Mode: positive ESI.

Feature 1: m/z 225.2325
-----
1. mz=84.0809 rel_int=14 assignment=C5H10N+ (loss of C9H19N)
2. mz=86.0965 rel_int=11 assignment=C5H12N+ (loss of C9H17N)
3. mz=91.0543 rel_int=5 assignment=C7H7+ (loss of C7H22N2)
4. mz=97.0647 rel_int=3
5. mz=105.0701 rel_int=4 assignment=C8H9+ (loss of C6H20N2)
6. mz=117.0696 rel_int=3
7. mz=119.0855 rel_int=6 assignment=C9H11+ (loss of C5H18N2)
8. mz=121.1012 rel_int=6 assignment=C9H13+ (loss of C5H16N2)
9. mz=133.1013 rel_int=5
10. mz=138.1277 rel_int=14 assignment=C9H16N+ (loss of C5H13N)
11. mz=140.1434 rel_int=27 assignment=C9H18N+ (loss of C5H11N)
12. mz=151.1122 rel_int=5
13. mz=154.1591 rel_int=82 assignment=C10H20N+ (loss of C4H9N)
14. mz=157.1702 rel_int=8 assignment=C9H21N2+ (loss of C5H8)
15. mz=161.0962 rel_int=4
16. mz=207.1378 rel_int=9
17. mz=208.2062 rel_int=17 assignment=C14H26N+ (loss of NH3)
18. mz=225.2327 rel_int=100 assignment=precursor
-----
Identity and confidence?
C14H29N2+; most likely C14H28N2 as [M+H]+. No structure assigned. Confidence 0.91. It comes off at 565 s.

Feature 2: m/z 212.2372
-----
1. mz=83.0857 rel_int=13 assignment=C6H11+ (loss of C8H19N)
2. mz=88.9528 rel_int=2
3. mz=97.1013 rel_int=10 assignment=C7H13+ (loss of C7H17N)
4. mz=109.9265 rel_int=1
5. mz=111.1171 rel_int=2 assignment=C8H15+ (loss of C6H15N)
6. mz=176.8295 rel_int=1
7. mz=212.2375 rel_int=100 assignment=precursor
-----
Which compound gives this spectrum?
Composition C14H30N+; not identified further. Confidence 1.00. It comes off at 555 s.

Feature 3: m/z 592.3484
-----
1. mz=81.0700 rel_int=2
2. mz=93.0699 rel_int=3
3. mz=98.0601 rel_int=3
4. mz=102.0551 rel_int=5 assignment=C4H8NO2+
5. mz=104.1071 rel_int=6 assignment=C5H14NO+
6. mz=116.0707 rel_int=14 assignment=C5H10NO2+
7. mz=119.0856 rel_int=2
8. mz=130.0500 rel_int=57 assignment=C5H8NO3+
9. mz=134.0813 rel_int=34 assignment=C5H12NO3+
10. mz=144.0657 rel_int=100 assignment=C6H10NO3+
11. mz=162.0764 rel_int=3
12. mz=172.0612 rel_int=2
13. mz=184.0736 rel_int=5
14. mz=190.0711 rel_int=84 assignment=C7H12NO5+
15. mz=282.1174 rel_int=7
16. mz=533.2545 rel_int=4
17. mz=592.3520 rel_int=33 assignment=precursor
-----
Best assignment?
Formula only (level 4): ion C32H50NO9+; adduct uncertain. It comes off at 601 s.

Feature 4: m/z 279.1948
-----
1. mz=105.0699 rel_int=2
2. mz=119.0855 rel_int=4 assignment=C9H11+ (loss of C8H16O3)
3. mz=131.0855 rel_int=4
4. mz=133.1011 rel_int=2
5. mz=145.1011 rel_int=21
6. mz=147.1167 rel_int=2
7. mz=149.0235 rel_int=2
8. mz=159.1169 rel_int=21 assignment=C12H15+ (loss of C5H12O3)
9. mz=163.1118 rel_int=4
10. mz=173.1327 rel_int=3
11. mz=191.1066 rel_int=14 assignment=C12H15O2+ (loss of C5H12O)
12. mz=201.1637 rel_int=25 assignment=C15H21+ (loss of C2H6O3)
13. mz=205.1223 rel_int=9 assignment=C13H17O2+ (loss of C4H10O)
14. mz=219.1745 rel_int=7 assignment=C15H23O+ (loss of C2H4O2)
15. mz=247.1692 rel_int=100 assignment=C16H23O2+ (loss of CH4O)
16. mz=279.1962 rel_int=4 assignment=precursor
-----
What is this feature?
Composition C17H27O3+; not identified further. Confidence 1.00. It comes off at 621 s.

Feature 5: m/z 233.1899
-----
1. mz=79.0544 rel_int=18 assignment=C6H7+ (loss of C10H18O)
2. mz=81.0701 rel_int=19 assignment=C6H9+ (loss of C10H16O)
3. mz=93.0699 rel_int=27 assignment=C7H9+ (loss of C9H16O)
4. mz=95.0855 rel_int=17 assignment=C7H11+ (loss of C9H14O)
5. mz=105.0699 rel_int=14 assignment=C8H9+ (loss of C8H16O)
6. mz=107.0855 rel_int=23 assignment=C8H11+ (loss of C8H14O)
7. mz=121.1014 rel_int=22 assignment=C9H13+ (loss of C7H12O)
8. mz=131.0857 rel_int=31 assignment=C10H11+ (loss of C6H14O)
9. mz=133.1012 rel_int=16 assignment=C10H13+ (loss of C6H12O)
10. mz=135.1168 rel_int=32 assignment=C10H15+ (loss of C6H10O)
11. mz=145.1013 rel_int=27
12. mz=147.1171 rel_int=17 assignment=C11H15+ (loss of C5H10O)
13. mz=149.1326 rel_int=34 assignment=C11H17+ (loss of C5H8O)
14. mz=159.1167 rel_int=38 assignment=C12H15+ (loss of C4H10O)
15. mz=173.0962 rel_int=26
16. mz=173.1325 rel_int=35 assignment=C13H17+ (loss of C3H8O)
17. mz=215.1799 rel_int=72 assignment=C16H23+ (loss of H2O)
18. mz=233.1901 rel_int=100 assignment=precursor
-----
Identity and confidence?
Precursor ion composition C16H25O+; no structure assigned. It comes off at 572 s.

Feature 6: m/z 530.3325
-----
1. mz=81.0701 rel_int=49 assignment=C6H9+
2. mz=91.0543 rel_int=41 assignment=C7H7+
3. mz=93.0700 rel_int=51 assignment=C7H9+
4. mz=95.0856 rel_int=50 assignment=C7H11+
5. mz=105.0700 rel_int=59 assignment=C8H9+
6. mz=107.0856 rel_int=38 assignment=C8H11+
7. mz=119.0857 rel_int=62 assignment=C9H11+
8. mz=121.1013 rel_int=58 assignment=C9H13+
9. mz=133.1013 rel_int=63 assignment=C10H13+
10. mz=135.1169 rel_int=45 assignment=C10H15+
11. mz=147.1169 rel_int=61 assignment=C11H15+
12. mz=159.1171 rel_int=46 assignment=C12H15+
13. mz=161.1327 rel_int=100 assignment=C12H17+
14. mz=171.1170 rel_int=45 assignment=C13H15+
15. mz=175.1483 rel_int=78 assignment=C13H19+
16. mz=185.1327 rel_int=38 assignment=C14H17+
17. mz=241.1953 rel_int=99 assignment=C18H25+
18. mz=259.2057 rel_int=98 assignment=C18H27O+
-----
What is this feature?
C27H48NO9+; most likely C27H44O9 as [M+NH4]+. No structure assigned. Confidence 0.97. It comes off at 586 s.

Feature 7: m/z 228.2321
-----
1. mz=79.0544 rel_int=1 assignment=C6H7+ (loss of C8H23NO)
2. mz=81.0700 rel_int=13 assignment=C6H9+ (loss of C8H21NO)
3. mz=83.0856 rel_int=6 assignment=C6H11+ (loss of C8H19NO)
4. mz=85.0648 rel_int=1
5. mz=85.1012 rel_int=1
6. mz=95.0855 rel_int=15 assignment=C7H11+ (loss of C7H19NO)
7. mz=97.1012 rel_int=6 assignment=C7H13+ (loss of C7H17NO)
8. mz=109.1012 rel_int=7 assignment=C8H13+ (loss of C6H17NO)
9. mz=111.1168 rel_int=2 assignment=C8H15+ (loss of C6H15NO)
10. mz=123.1167 rel_int=3 assignment=C9H15+ (loss of C5H15NO)
11. mz=137.1325 rel_int=1
12. mz=175.1480 rel_int=1
13. mz=198.2217 rel_int=1
14. mz=210.2216 rel_int=4 assignment=C14H28N+ (loss of H2O)
15. mz=211.2060 rel_int=1 assignment=C14H27O+ (loss of NH3)
16. mz=228.2323 rel_int=100 assignment=precursor
-----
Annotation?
C14H30NO+; most likely C14H29NO as [M+H]+. No structure assigned. Confidence 0.85. It comes off at 560 s.

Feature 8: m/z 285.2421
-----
1. mz=81.0702 rel_int=26 assignment=C6H9+
2. mz=83.0858 rel_int=11 assignment=C6H11+
3. mz=85.0650 rel_int=8 assignment=C5H9O+
4. mz=85.1015 rel_int=16 assignment=C6H13+
5. mz=95.0856 rel_int=43 assignment=C7H11+ (loss of C10H22O3)
6. mz=97.1014 rel_int=9 assignment=C7H13+ (loss of C10H20O3)
7. mz=109.1014 rel_int=20 assignment=C8H13+ (loss of C9H20O3)
8. mz=123.1170 rel_int=8 assignment=C9H15+ (loss of C8H18O3)
9. mz=169.1017 rel_int=8
10. mz=183.1172 rel_int=11
11. mz=211.1124 rel_int=9
12. mz=211.1488 rel_int=11
13. mz=225.1280 rel_int=14
14. mz=226.2523 rel_int=16
15. mz=229.2167 rel_int=11 assignment=C14H29O2+ (loss of C3H4O)
16. mz=244.2641 rel_int=9
17. mz=267.1736 rel_int=9
18. mz=285.2425 rel_int=100 assignment=precursor
-----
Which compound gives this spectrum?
Composition C17H33O3+; not identified further. Confidence 0.99. It comes off at 599 s.

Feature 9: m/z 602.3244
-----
1. mz=80.0497 rel_int=22
2. mz=82.0656 rel_int=7 assignment=C5H8N+
3. mz=94.0653 rel_int=3 assignment=C6H8N+
4. mz=97.0649 rel_int=29 assignment=C6H9O+
5. mz=129.0703 rel_int=9
6. mz=132.0808 rel_int=13 assignment=C9H10N+
7. mz=133.0890 rel_int=13 assignment=C4H10FN4+
8. mz=155.0861 rel_int=6
9. mz=167.0506 rel_int=3 assignment=C9H8FO2+
10. mz=168.1023 rel_int=6
11. mz=184.0742 rel_int=7
12. mz=194.1171 rel_int=12
13. mz=208.0890 rel_int=72 assignment=C10H11FN3O+
14. mz=296.1402 rel_int=10
15. mz=359.2238 rel_int=9
16. mz=566.3041 rel_int=7 assignment=C33H37FN7O+ (loss of 2 H2O)
17. mz=584.3130 rel_int=47 assignment=C33H39FN7O2+ (loss of H2O)
18. mz=602.3272 rel_int=100 assignment=precursor
-----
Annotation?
C33H41FN7O3+ fits the precursor and fragments; [M+H]+ of C33H40FN7O3. Structure not assigned. It comes off at 601 s.

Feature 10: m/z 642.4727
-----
1. mz=91.0543 rel_int=7 assignment=C7H7+
2. mz=93.0699 rel_int=8 assignment=C7H9+
3. mz=95.0855 rel_int=6 assignment=C7H11+
4. mz=105.0699 rel_int=6 assignment=C8H9+
5. mz=107.0855 rel_int=11 assignment=C8H11+
6. mz=119.0858 rel_int=6 assignment=C9H11+
7. mz=121.1014 rel_int=8 assignment=C9H13+
8. mz=131.0854 rel_int=6 assignment=C10H11+
9. mz=133.1011 rel_int=7 assignment=C10H13+
10. mz=157.1019 rel_int=5 assignment=C12H13+
11. mz=159.1174 rel_int=7 assignment=C12H15+
12. mz=164.1075 rel_int=7 assignment=C10H14NO+
13. mz=184.0738 rel_int=6 assignment=C9H12O4+•
14. mz=416.2780 rel_int=6
15. mz=550.3613 rel_int=9
16. mz=606.4530 rel_int=11 assignment=C39H60NO4+ (loss of 2 H2O)
17. mz=624.4620 rel_int=45 assignment=C39H62NO5+ (loss of H2O)
18. mz=642.4747 rel_int=100 assignment=precursor
-----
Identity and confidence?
Composition C39H64NO6+; not identified further. Confidence 0.97. It comes off at 616 s.

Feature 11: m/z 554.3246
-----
1. mz=86.0966 rel_int=25 assignment=C5H12N+
2. mz=104.1071 rel_int=84 assignment=C5H14NO+
3. mz=125.0000 rel_int=7 assignment=C2H6O4P+
4. mz=184.0736 rel_int=100 assignment=C5H15NO4P+
5. mz=536.3148 rel_int=7 assignment=C29H47NO6P+ (loss of H2O)
6. mz=554.3250 rel_int=10 assignment=precursor
-----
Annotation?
Fragments are those of a lysophosphatidylcholine. Mass fits LPC 21:6, C29H48NO7P, as [M+H]+. It comes off at 592 s.

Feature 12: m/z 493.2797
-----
1. mz=79.0545 rel_int=64 assignment=C6H7+
2. mz=81.0701 rel_int=49 assignment=C6H9+
3. mz=85.0286 rel_int=87 assignment=C4H5O2+
4. mz=91.0391 rel_int=61 assignment=C3H7O3+
5. mz=91.0543 rel_int=100 assignment=C7H7+
6. mz=93.0700 rel_int=64 assignment=C7H9+
7. mz=95.0856 rel_int=49 assignment=C7H11+
8. mz=97.0285 rel_int=70 assignment=C5H5O2+
9. mz=105.0700 rel_int=63 assignment=C8H9+
10. mz=107.0856 rel_int=41 assignment=C8H11+
11. mz=117.0700 rel_int=34 assignment=C9H9+
12. mz=119.0857 rel_int=76 assignment=C9H11+
13. mz=127.0392 rel_int=37 assignment=C6H7O3+
14. mz=131.0856 rel_int=46 assignment=C10H11+
15. mz=133.1012 rel_int=46 assignment=C10H13+
16. mz=145.1013 rel_int=36
17. mz=159.1173 rel_int=28 assignment=C12H15+
18. mz=161.1329 rel_int=33 assignment=C12H17+
-----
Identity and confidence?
Composition C27H41O8+; not identified further. Confidence 0.97. It comes off at 579 s.

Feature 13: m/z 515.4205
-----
1. mz=81.0699 rel_int=10 assignment=C6H9+
2. mz=84.0809 rel_int=6 assignment=C5H10N+
3. mz=93.0700 rel_int=4
4. mz=95.0856 rel_int=7 assignment=C7H11+
5. mz=107.0856 rel_int=4
6. mz=109.1009 rel_int=6 assignment=C8H13+
7. mz=114.0914 rel_int=67 assignment=C6H12NO+
8. mz=121.1010 rel_int=4
9. mz=131.1179 rel_int=57 assignment=C6H15N2O+
10. mz=135.1167 rel_int=4
11. mz=143.1175 rel_int=7 assignment=C7H15N2O+
12. mz=149.1326 rel_int=4 assignment=C11H17+
13. mz=199.1802 rel_int=6 assignment=C11H23N2O+
14. mz=318.2785 rel_int=3
15. mz=335.3045 rel_int=7
16. mz=403.3685 rel_int=25 assignment=C26H47N2O+ (loss of C6H8O2)
17. mz=471.4309 rel_int=100 assignment=C31H55N2O+ (loss of CO2)
18. mz=515.4163 rel_int=8 assignment=precursor
-----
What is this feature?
C32H55N2O3+; most likely C32H54N2O3 as [M+H]+. No structure assigned. Confidence 0.94. It comes off at 611 s.

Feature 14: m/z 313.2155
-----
1. mz=91.0542 rel_int=28 assignment=C7H7+
2. mz=95.0855 rel_int=37 assignment=C7H11+
3. mz=117.0700 rel_int=36 assignment=C9H9+ (loss of C12H20O2)
4. mz=119.0856 rel_int=29 assignment=C9H11+ (loss of C12H18O2)
5. mz=129.0699 rel_int=55 assignment=C10H9+ (loss of C11H20O2)
6. mz=131.0855 rel_int=33 assignment=C10H11+ (loss of C11H18O2)
7. mz=143.0856 rel_int=52 assignment=C11H11+ (loss of C10H18O2)
8. mz=155.0856 rel_int=35 assignment=C12H11+ (loss of C9H18O2)
9. mz=157.1013 rel_int=48 assignment=C12H13+ (loss of C9H16O2)
10. mz=169.1013 rel_int=38 assignment=C13H13+ (loss of C8H16O2)
11. mz=171.1169 rel_int=41 assignment=C13H15+ (loss of C8H14O2)
12. mz=183.1167 rel_int=28 assignment=C14H15+ (loss of C7H14O2)
13. mz=185.1323 rel_int=28 assignment=C14H17+ (loss of C7H12O2)
14. mz=197.1323 rel_int=32 assignment=C15H17+ (loss of C6H12O2)
15. mz=239.1792 rel_int=40 assignment=C18H23+ (loss of C3H6O2)
16. mz=263.1794 rel_int=53 assignment=C20H23+ (loss of CH6O2)
17. mz=281.1894 rel_int=77 assignment=C20H25O+ (loss of CH4O)
18. mz=313.2161 rel_int=100 assignment=precursor
-----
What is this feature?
Composition C21H29O2+; not identified further. Confidence 1.00. It comes off at 624 s.

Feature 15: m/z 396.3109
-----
1. mz=81.0701 rel_int=3 assignment=C6H9+
2. mz=85.1013 rel_int=5 assignment=C6H13+
3. mz=95.0857 rel_int=3 assignment=C7H11+
4. mz=107.0855 rel_int=2 assignment=C8H11+
5. mz=109.0052 rel_int=3
6. mz=121.1012 rel_int=2
7. mz=126.0316 rel_int=7 assignment=C6H6O3+•
8. mz=128.0707 rel_int=2 assignment=C6H10NO2+
9. mz=164.0474 rel_int=8 assignment=C9H8O3+•
10. mz=165.0318 rel_int=2
11. mz=182.0580 rel_int=7 assignment=C9H10O4+•
12. mz=298.2007 rel_int=3 assignment=C16H28NO4+ (loss of C7H14)
13. mz=300.2679 rel_int=2
14. mz=318.2792 rel_int=22 assignment=C21H36NO+ (loss of C2H6O3)
15. mz=336.2891 rel_int=7 assignment=C21H38NO2+ (loss of C2H4O2)
16. mz=360.2905 rel_int=13 assignment=C23H38NO2+ (loss of 2 H2O)
17. mz=378.2996 rel_int=50 assignment=C23H40NO3+ (loss of H2O)
18. mz=396.3116 rel_int=100 assignment=precursor
-----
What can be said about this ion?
Composition C23H42NO4+; not identified further. Confidence 1.00. It comes off at 582 s.

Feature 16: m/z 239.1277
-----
1. mz=105.0700 rel_int=2 assignment=C8H9+ (loss of C5H10O4)
2. mz=109.0649 rel_int=4
3. mz=119.0856 rel_int=2 assignment=C9H11+ (loss of C4H8O4)
4. mz=137.0597 rel_int=5 assignment=C8H9O2+ (loss of C5H10O2)
5. mz=137.0961 rel_int=6
6. mz=165.0912 rel_int=100 assignment=C10H13O2+ (loss of C3H6O2)
7. mz=179.1068 rel_int=16 assignment=C11H15O2+ (loss of C2H4O2)
8. mz=183.1016 rel_int=4
9. mz=207.1020 rel_int=7 assignment=C12H15O3+ (loss of CH4O)
10. mz=221.1172 rel_int=2 assignment=C13H17O3+ (loss of H2O)
11. mz=239.1270 rel_int=14 assignment=precursor
-----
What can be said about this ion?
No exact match. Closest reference: Methyl jasmonate, CCC=CCC1C(=O)CCC1CC(=O)OC ([M+H-H2O]+ 207.1380), shifted by +31.9898 (+O2). Ion formula C13H19O4+. The scaffold is a hypothesis. It comes off at 549 s.

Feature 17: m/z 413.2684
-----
1. mz=95.0492 rel_int=34 assignment=C6H7O+
2. mz=109.0648 rel_int=17 assignment=C7H9O+
3. mz=123.0804 rel_int=59 assignment=C8H11O+
4. mz=133.1012 rel_int=18 assignment=C10H13+
5. mz=145.1012 rel_int=45
6. mz=151.0754 rel_int=78 assignment=C9H11O2+
7. mz=163.1118 rel_int=19 assignment=C11H15O+
8. mz=173.0962 rel_int=30 assignment=C12H13O+
9. mz=173.1323 rel_int=18 assignment=C13H17+
10. mz=177.1276 rel_int=22 assignment=C12H17O+
11. mz=179.1068 rel_int=26 assignment=C11H15O2+
12. mz=189.1272 rel_int=23 assignment=C13H17O+
13. mz=191.1433 rel_int=26 assignment=C13H19O+
14. mz=205.1224 rel_int=84 assignment=C13H17O2+
15. mz=207.1379 rel_int=100 assignment=C13H19O2+
16. mz=209.1533 rel_int=31 assignment=C13H21O2+
17. mz=381.2432 rel_int=46 assignment=C25H33O3+ (loss of CH4O)
18. mz=413.2713 rel_int=27 assignment=precursor
-----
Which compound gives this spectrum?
Composition C26H37O4+; not identified further. Confidence 0.98. It comes off at 613 s.

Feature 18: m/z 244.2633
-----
1. mz=83.0857 rel_int=11 assignment=C6H11+ (loss of C9H23NO)
2. mz=97.1013 rel_int=9 assignment=C7H13+ (loss of C8H21NO)
3. mz=111.1169 rel_int=2
4. mz=226.2533 rel_int=100 assignment=C15H32N+ (loss of H2O)
5. mz=244.2636 rel_int=14 assignment=precursor
-----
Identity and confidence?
Composition C15H34NO+; not identified further. Confidence 1.00. It comes off at 582 s.

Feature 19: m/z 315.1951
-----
1. mz=83.0492 rel_int=10 assignment=C5H7O+
2. mz=119.0857 rel_int=16 assignment=C9H11+ (loss of C11H16O3)
3. mz=133.1013 rel_int=7 assignment=C10H13+ (loss of C10H14O3)
4. mz=137.0958 rel_int=8 assignment=C9H13O+ (loss of C11H14O2)
5. mz=145.1013 rel_int=8
6. mz=157.1011 rel_int=8 assignment=C12H13+ (loss of C8H14O3)
7. mz=159.1170 rel_int=16 assignment=C12H15+ (loss of C8H12O3)
8. mz=171.1169 rel_int=9 assignment=C13H15+ (loss of C7H12O3)
9. mz=195.1181 rel_int=7
10. mz=209.1337 rel_int=8
11. mz=241.0975 rel_int=89
12. mz=251.1795 rel_int=20 assignment=C19H23+ (loss of CH2O2 + H2O)
13. mz=255.1385 rel_int=9 assignment=C17H19O2+ (loss of C3H8O)
14. mz=269.1900 rel_int=9 assignment=C19H25O+ (loss of CH2O2)
15. mz=279.1740 rel_int=8 assignment=C20H23O+ (loss of 2 H2O)
16. mz=283.1071 rel_int=30
17. mz=297.1842 rel_int=100 assignment=C20H25O2+ (loss of H2O)
18. mz=315.1955 rel_int=52 assignment=precursor
-----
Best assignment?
Composition C20H27O3+; not identified further. Confidence 1.00. It comes off at 546 s.

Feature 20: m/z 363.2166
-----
1. mz=101.0598 rel_int=12 assignment=C5H9O2+
2. mz=109.0648 rel_int=5 assignment=C7H9O+
3. mz=119.0857 rel_int=5 assignment=C9H11+
4. mz=129.0546 rel_int=50 assignment=C6H9O3+
5. mz=159.1168 rel_int=10 assignment=C12H15+
6. mz=161.0963 rel_int=5 assignment=C11H13O+
7. mz=171.1171 rel_int=5 assignment=C13H15+ (loss of C8H16O5)
8. mz=187.1124 rel_int=8 assignment=C13H15O+ (loss of C8H16O4)
9. mz=215.1068 rel_int=11 assignment=C14H15O2+ (loss of C7H16O3)
10. mz=229.1234 rel_int=5 assignment=C15H17O2+ (loss of C6H14O3)
11. mz=247.1329 rel_int=5 assignment=C15H19O3+ (loss of C6H12O2)
12. mz=271.1688 rel_int=9 assignment=C18H23O2+ (loss of C3H8O3)
13. mz=275.1275 rel_int=11 assignment=C16H19O4+ (loss of C5H12O)
14. mz=289.1436 rel_int=6 assignment=C17H21O4+ (loss of C4H10O)
15. mz=313.1793 rel_int=7 assignment=C20H25O3+ (loss of CH6O2)
16. mz=331.1903 rel_int=20 assignment=C20H27O4+ (loss of CH4O)
17. mz=345.2063 rel_int=11 assignment=C21H29O4+ (loss of H2O)
18. mz=363.2169 rel_int=100 assignment=precursor
-----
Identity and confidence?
Composition C21H31O5+; not identified further. Confidence 1.00. It comes off at 552 s.

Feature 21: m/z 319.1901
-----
1. mz=79.0544 rel_int=17 assignment=C6H7+
2. mz=93.0699 rel_int=13 assignment=C7H9+
3. mz=97.0648 rel_int=12 assignment=C6H9O+
4. mz=99.0441 rel_int=16 assignment=C5H7O2+
5. mz=105.0698 rel_int=13 assignment=C8H9+
6. mz=111.0441 rel_int=26 assignment=C6H7O2+
7. mz=117.0699 rel_int=12 assignment=C9H9+
8. mz=119.0856 rel_int=22 assignment=C9H11+
9. mz=131.0857 rel_int=13 assignment=C10H11+ (loss of C9H16O4)
10. mz=137.0961 rel_int=13 assignment=C9H13O+ (loss of C10H14O3)
11. mz=147.0805 rel_int=100 assignment=C10H11O+ (loss of C9H16O3)
12. mz=165.0912 rel_int=74 assignment=C10H13O2+ (loss of C9H14O2)
13. mz=175.0754 rel_int=14 assignment=C11H11O2+ (loss of C8H16O2)
14. mz=177.0921 rel_int=11
15. mz=193.0862 rel_int=28 assignment=C11H13O3+ (loss of C8H14O)
16. mz=269.1537 rel_int=17 assignment=C18H21O2+ (loss of CH6O2)
17. mz=287.1638 rel_int=22 assignment=C18H23O3+ (loss of CH4O)
18. mz=319.1891 rel_int=31 assignment=precursor
-----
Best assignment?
Composition C19H27O4+; not identified further. Confidence 1.00. It comes off at 600 s.

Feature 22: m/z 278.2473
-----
1. mz=79.0545 rel_int=12 assignment=C6H7+ (loss of C12H25NO)
2. mz=80.0496 rel_int=11 assignment=C5H6N+ (loss of C13H26O)
3. mz=81.0701 rel_int=16 assignment=C6H9+ (loss of C12H23NO)
4. mz=82.0653 rel_int=9 assignment=C5H8N+ (loss of C13H24O)
5. mz=86.0602 rel_int=13 assignment=C4H8NO+ (loss of C14H24)
6. mz=91.0542 rel_int=6 assignment=C7H7+ (loss of C11H25NO)
7. mz=93.0700 rel_int=13 assignment=C7H9+ (loss of C11H23NO)
8. mz=94.0651 rel_int=6 assignment=C6H8N+ (loss of C12H24O)
9. mz=95.0856 rel_int=16 assignment=C7H11+ (loss of C11H21NO)
10. mz=107.0855 rel_int=18 assignment=C8H11+ (loss of C10H21NO)
11. mz=109.1012 rel_int=11 assignment=C8H13+ (loss of C10H19NO)
12. mz=112.0759 rel_int=7 assignment=C6H10NO+ (loss of C12H22)
13. mz=121.1012 rel_int=18 assignment=C9H13+ (loss of C9H19NO)
14. mz=123.1168 rel_int=6 assignment=C9H15+ (loss of C9H17NO)
15. mz=135.1169 rel_int=6 assignment=C10H15+ (loss of C8H17NO)
16. mz=248.2371 rel_int=9 assignment=C17H30N+ (loss of CH2O)
17. mz=260.2372 rel_int=11 assignment=C18H30N+ (loss of H2O)
18. mz=278.2475 rel_int=100 assignment=precursor
-----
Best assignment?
Composition C18H32NO+; not identified further. Confidence 0.98. It comes off at 570 s.

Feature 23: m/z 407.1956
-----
1. mz=93.0698 rel_int=2
2. mz=95.0492 rel_int=4
3. mz=105.0698 rel_int=3
4. mz=107.0859 rel_int=3
5. mz=119.0853 rel_int=3
6. mz=131.0855 rel_int=2
7. mz=145.1010 rel_int=4
8. mz=157.1015 rel_int=3
9. mz=159.1176 rel_int=3
10. mz=171.1165 rel_int=3
11. mz=199.1117 rel_int=2
12. mz=233.1147 rel_int=6 assignment=C12H18NaO3+ (loss of C9H15ClO)
13. mz=247.1303 rel_int=26 assignment=C13H20NaO3+ (loss of C8H13ClO)
14. mz=273.1450 rel_int=2
15. mz=299.1609 rel_int=2
16. mz=353.2111 rel_int=4
17. mz=371.2196 rel_int=100 assignment=C21H32NaO4+ (loss of HCl)
18. mz=407.1960 rel_int=43 assignment=precursor
-----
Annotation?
C21H33ClNaO4+; most likely C21H33ClO4 as [M+Na]+. No structure assigned. Confidence 0.93. It comes off at 622 s.
Candidates for C21H33ClO4 [M+Na]+, with the chance of each: 0.22 O=C(O)CCCC=CCC1C(Cl)CC(O)C1C=CC(O)C1CCCCC1 | 0.09 COC(=O)CCCCCCC1C(Cl)CC(O)C1C#CC1(O)CCCCC1 | 0.69 not listed

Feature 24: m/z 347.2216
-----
1. mz=91.0542 rel_int=52 assignment=C7H7+
2. mz=93.0700 rel_int=64 assignment=C7H9+
3. mz=105.0699 rel_int=53 assignment=C8H9+
4. mz=107.0855 rel_int=63 assignment=C8H11+
5. mz=109.0648 rel_int=92 assignment=C7H9O+
6. mz=119.0855 rel_int=74 assignment=C9H11+
7. mz=131.0853 rel_int=51 assignment=C10H11+
8. mz=133.1011 rel_int=49 assignment=C10H13+
9. mz=135.0800 rel_int=48 assignment=C9H11O+
10. mz=145.1012 rel_int=48
11. mz=147.0805 rel_int=54 assignment=C10H11O+
12. mz=165.0913 rel_int=48 assignment=C10H13O2+ (loss of C11H18O2)
13. mz=171.1164 rel_int=50 assignment=C13H15+ (loss of C8H16O4)
14. mz=174.1279 rel_int=67
15. mz=187.1113 rel_int=50 assignment=C13H15O+ (loss of C8H16O3)
16. mz=197.1329 rel_int=48 assignment=C15H17+ (loss of C6H14O4)
17. mz=287.1999 rel_int=77 assignment=C19H27O2+ (loss of C2H4O2)
18. mz=347.2206 rel_int=100 assignment=precursor
-----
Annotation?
C21H31O4+; most likely C21H30O4 as [M+H]+. No structure assigned. Confidence 0.84. It comes off at 627 s.

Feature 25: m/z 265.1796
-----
1. mz=95.0491 rel_int=36
2. mz=105.0702 rel_int=34 assignment=C8H9+ (loss of C8H16O3)
3. mz=119.0856 rel_int=43 assignment=C9H11+ (loss of C7H14O3)
4. mz=121.1013 rel_int=40 assignment=C9H13+ (loss of C7H12O3)
5. mz=123.0807 rel_int=50 assignment=C8H11O+ (loss of C8H14O2)
6. mz=133.1014 rel_int=36 assignment=C10H13+ (loss of C6H12O3)
7. mz=135.0803 rel_int=35 assignment=C9H11O+ (loss of C7H14O2)
8. mz=137.0963 rel_int=37 assignment=C9H13O+ (loss of C7H12O2)
9. mz=145.1015 rel_int=44
10. mz=149.0964 rel_int=74 assignment=C10H13O+ (loss of C6H12O2)
11. mz=159.1168 rel_int=38 assignment=C12H15+ (loss of C4H10O3)
12. mz=173.1328 rel_int=41 assignment=C13H17+ (loss of C3H8O3)
13. mz=177.1279 rel_int=42 assignment=C12H17O+ (loss of C4H8O2)
14. mz=205.1229 rel_int=45
15. mz=233.1173 rel_int=40
16. mz=233.1540 rel_int=92 assignment=C15H21O2+ (loss of CH4O)
17. mz=247.1697 rel_int=57 assignment=C16H23O2+ (loss of H2O)
18. mz=265.1803 rel_int=100 assignment=precursor
-----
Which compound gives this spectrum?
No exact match. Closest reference: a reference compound, COC(=O)C1=CC(O)C23OOC1CC2(C)CCC3C(C)C ([M+H-2H2O]+ 261.1485), shifted by +4.0313 (+H4). Ion formula C16H25O3+. The scaffold is a hypothesis. It comes off at 579 s.

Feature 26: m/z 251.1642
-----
1. mz=79.0544 rel_int=63 assignment=C6H7+ (loss of C9H16O3)
2. mz=81.0700 rel_int=6 assignment=C6H9+ (loss of C9H14O3)
3. mz=84.0810 rel_int=6
4. mz=91.0543 rel_int=9 assignment=C7H7+ (loss of C8H16O3)
5. mz=93.0699 rel_int=100 assignment=C7H9+ (loss of C8H14O3)
6. mz=99.0442 rel_int=6
7. mz=105.0700 rel_int=7 assignment=C8H9+ (loss of C7H14O3)
8. mz=107.0491 rel_int=11 assignment=C7H7O+ (loss of C8H16O2)
9. mz=107.0854 rel_int=8 assignment=C8H11+ (loss of C7H12O3)
10. mz=117.0698 rel_int=6 assignment=C9H9+ (loss of C6H14O3)
11. mz=121.0648 rel_int=6 assignment=C8H9O+ (loss of C7H14O2)
12. mz=121.1012 rel_int=49 assignment=C9H13+ (loss of C6H10O3)
13. mz=131.0857 rel_int=11 assignment=C10H11+ (loss of C5H12O3)
14. mz=145.1015 rel_int=9
15. mz=149.0962 rel_int=21 assignment=C10H13O+ (loss of C5H10O2)
16. mz=159.1170 rel_int=7 assignment=C12H15+ (loss of C3H8O3)
17. mz=219.1381 rel_int=11 assignment=C14H19O2+ (loss of CH4O)
18. mz=251.1627 rel_int=10 assignment=precursor
-----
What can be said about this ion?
Level 3: related to the [M+H-H2O]+ ion of Methyl dihydrojasmonate, cis-(+)-, CCCCCC1C(=O)CCC1CC(=O)OC, with +C2H2O (+42.0106 Da). That gives C15H23O3+. Treat the relationship as a lead only. It comes off at 599 s.

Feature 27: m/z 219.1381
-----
1. mz=91.0541 rel_int=8 assignment=C7H7+ (loss of C7H12O2)
2. mz=105.0699 rel_int=9 assignment=C8H9+ (loss of C6H10O2)
3. mz=107.0853 rel_int=6 assignment=C8H11+ (loss of C6H8O2)
4. mz=117.0701 rel_int=12 assignment=C9H9+ (loss of C5H10O2)
5. mz=119.0855 rel_int=9 assignment=C9H11+ (loss of C5H8O2)
6. mz=131.0857 rel_int=28 assignment=C10H11+ (loss of C4H8O2)
7. mz=133.1010 rel_int=6 assignment=C10H13+ (loss of C4H6O2)
8. mz=145.0652 rel_int=8 assignment=C10H9O+ (loss of C4H10O)
9. mz=145.1012 rel_int=35
10. mz=159.0805 rel_int=16 assignment=C11H11O+ (loss of C3H8O)
11. mz=159.1171 rel_int=23 assignment=C12H15+ (loss of C2H4O2)
12. mz=173.0963 rel_int=5
13. mz=173.1327 rel_int=100 assignment=C13H17+ (loss of CH2O2)
14. mz=177.0910 rel_int=7 assignment=C11H13O2+ (loss of C3H6)
15. mz=187.1118 rel_int=7
16. mz=191.1431 rel_int=19 assignment=C13H19O+ (loss of CO)
17. mz=201.1267 rel_int=9 assignment=C14H17O+ (loss of H2O)
18. mz=219.1381 rel_int=91 assignment=precursor
-----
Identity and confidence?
Level 3: related to the [M+H]+ ion of Dehydrocostus lactone, C=C1C(=O)OC2C1CCC(=C)C1CCC(=C)C12, with -C (-12.0000 Da). Formula C14H18O2, [M+H]+. The link is tentative. It comes off at 575 s.

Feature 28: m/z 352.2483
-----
1. mz=91.0542 rel_int=29 assignment=C7H7+
2. mz=93.0701 rel_int=19 assignment=C7H9+
3. mz=97.0650 rel_int=20 assignment=C6H9O+
4. mz=105.0701 rel_int=27 assignment=C8H9+
5. mz=117.0699 rel_int=25 assignment=C9H9+
6. mz=119.0857 rel_int=44 assignment=C9H11+
7. mz=129.0699 rel_int=17 assignment=C10H9+
8. mz=131.0857 rel_int=26 assignment=C10H11+
9. mz=143.0857 rel_int=22 assignment=C11H11+
10. mz=145.1013 rel_int=60
11. mz=157.1012 rel_int=20 assignment=C12H13+ (loss of C8H21NO4)
12. mz=159.1171 rel_int=25 assignment=C12H15+ (loss of C8H19NO4)
13. mz=169.1012 rel_int=58 assignment=C13H13+ (loss of C7H21NO4)
14. mz=183.1168 rel_int=29 assignment=C14H15+ (loss of C6H19NO4)
15. mz=185.1326 rel_int=26 assignment=C14H17+ (loss of C6H17NO4)
16. mz=187.1118 rel_int=57 assignment=C13H15O+ (loss of C7H19NO3)
17. mz=205.1225 rel_int=100 assignment=C13H17O2+ (loss of C7H17NO2)
18. mz=299.1998 rel_int=30 assignment=C20H27O2+ (loss of 2 H2O + NH3)
-----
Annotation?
C20H34NO4+; most likely C20H30O4 as [M+NH4]+. No structure assigned. Confidence 0.99. It comes off at 557 s.

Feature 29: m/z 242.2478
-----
1. mz=81.0700 rel_int=20 assignment=C6H9+ (loss of C9H23NO)
2. mz=83.0857 rel_int=13 assignment=C6H11+ (loss of C9H21NO)
3. mz=84.0810 rel_int=3
4. mz=95.0856 rel_int=29 assignment=C7H11+ (loss of C8H21NO)
5. mz=97.1011 rel_int=6 assignment=C7H13+ (loss of C8H19NO)
6. mz=109.1013 rel_int=16 assignment=C8H13+ (loss of C7H19NO)
7. mz=123.1171 rel_int=4 assignment=C9H15+ (loss of C6H17NO)
8. mz=224.2375 rel_int=100 assignment=C15H30N+ (loss of H2O)
9. mz=242.2482 rel_int=26 assignment=precursor
-----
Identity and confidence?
C15H32NO+; most likely C15H31NO as [M+H]+. No structure assigned. Confidence 0.96. It comes off at 547 s.
Candidates for C15H31NO [M+H]+, with the chance of each: 0.13 CCCCCCCCCCC=CCC(O)CN (in silico) | 0.87 not listed

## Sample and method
Source given for the study: environmental samples
Instrument: Q Exactive
Study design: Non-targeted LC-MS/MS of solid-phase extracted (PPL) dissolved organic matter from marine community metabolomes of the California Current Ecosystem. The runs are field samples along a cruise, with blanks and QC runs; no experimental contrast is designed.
Material: seawater dissolved organic matter
Latitude and longitude as deposited: 34.85 N, 121.55 W
Extract: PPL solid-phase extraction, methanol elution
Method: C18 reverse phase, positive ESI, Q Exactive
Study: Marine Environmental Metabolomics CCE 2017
